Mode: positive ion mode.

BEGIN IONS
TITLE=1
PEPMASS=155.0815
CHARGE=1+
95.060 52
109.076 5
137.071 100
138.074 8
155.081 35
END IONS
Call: Likely formula C7H10N2O2 ([M+H]+, ion C7H11N2O2+). Estimated probability 0.97. Elutes at 16 s.
Fragment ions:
m/z 95.060 C5H7N2+ (loss of C2H4O2)
m/z 109.076 C6H9N2+ (loss of CH2O2)
m/z 137.071 C7H9N2O+ (loss of H2O)
m/z 155.081 precursor

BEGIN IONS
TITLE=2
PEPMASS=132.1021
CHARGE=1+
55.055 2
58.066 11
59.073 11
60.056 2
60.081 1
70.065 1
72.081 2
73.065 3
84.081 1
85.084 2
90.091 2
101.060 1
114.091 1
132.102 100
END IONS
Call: The ion is C6H14NO2+. Estimated probability 1.00. Elutes at 15 s.
Fragment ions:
m/z 55.055 C4H7+ (loss of C2H7NO2)
m/z 58.066 C3H8N+ (loss of C3H6O2)
m/z 60.081 C3H10N+ (loss of C3H4O2)
m/z 70.065 C4H8N+ (loss of C2H6O2)
m/z 72.081 C4H10N+ (loss of C2H4O2)
m/z 73.065 C4H9O+ (loss of C2H5NO)
m/z 84.081 C5H10N+ (loss of CH4O2)
m/z 90.091 C4H12NO+ (loss of C2H2O)
m/z 101.060 C5H9O2+ (loss of CH5N)
m/z 114.091 C6H12NO+ (loss of H2O)
m/z 132.102 precursor

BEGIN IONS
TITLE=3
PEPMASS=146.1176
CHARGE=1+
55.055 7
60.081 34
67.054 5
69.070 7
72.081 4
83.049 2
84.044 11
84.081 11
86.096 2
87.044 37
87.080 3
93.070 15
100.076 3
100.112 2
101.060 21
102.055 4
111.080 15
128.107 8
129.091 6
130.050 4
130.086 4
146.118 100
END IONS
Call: The ion is C7H16NO2+. Estimated probability 1.00. Elutes at 16 s.
Fragment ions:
m/z 55.055 C4H7+ (loss of C3H9NO2)
m/z 67.054 C5H7+ (loss of C2H9NO2)
m/z 69.070 C5H9+ (loss of C2H7NO2)
m/z 83.049 C5H7O+ (loss of C2H9NO)
m/z 87.044 C4H7O2+ (loss of C3H9N)
m/z 87.080 C5H11O+ (loss of C2H5NO)
m/z 93.070 C7H9+ (loss of 2 H2O + NH3)
m/z 101.060 C5H9O2+ (loss of C2H7N)
m/z 111.080 C7H11O+ (loss of H2O + NH3)
m/z 129.091 C7H13O2+ (loss of NH3)
m/z 146.118 precursor

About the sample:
Organism or sample type: Homo sapiens
Acquired on: Q Exactive
Preparation in this study: Stool extracts, untargeted LC-MS/MS on a Q Exactive, positive mode, 2 µL injection; samples run in two plates with blanks and QC mixes.
Material: stool
Clinical group: schizophrenia
Method: positive mode, Q Exactive
Title: Schizophrenia and aging study
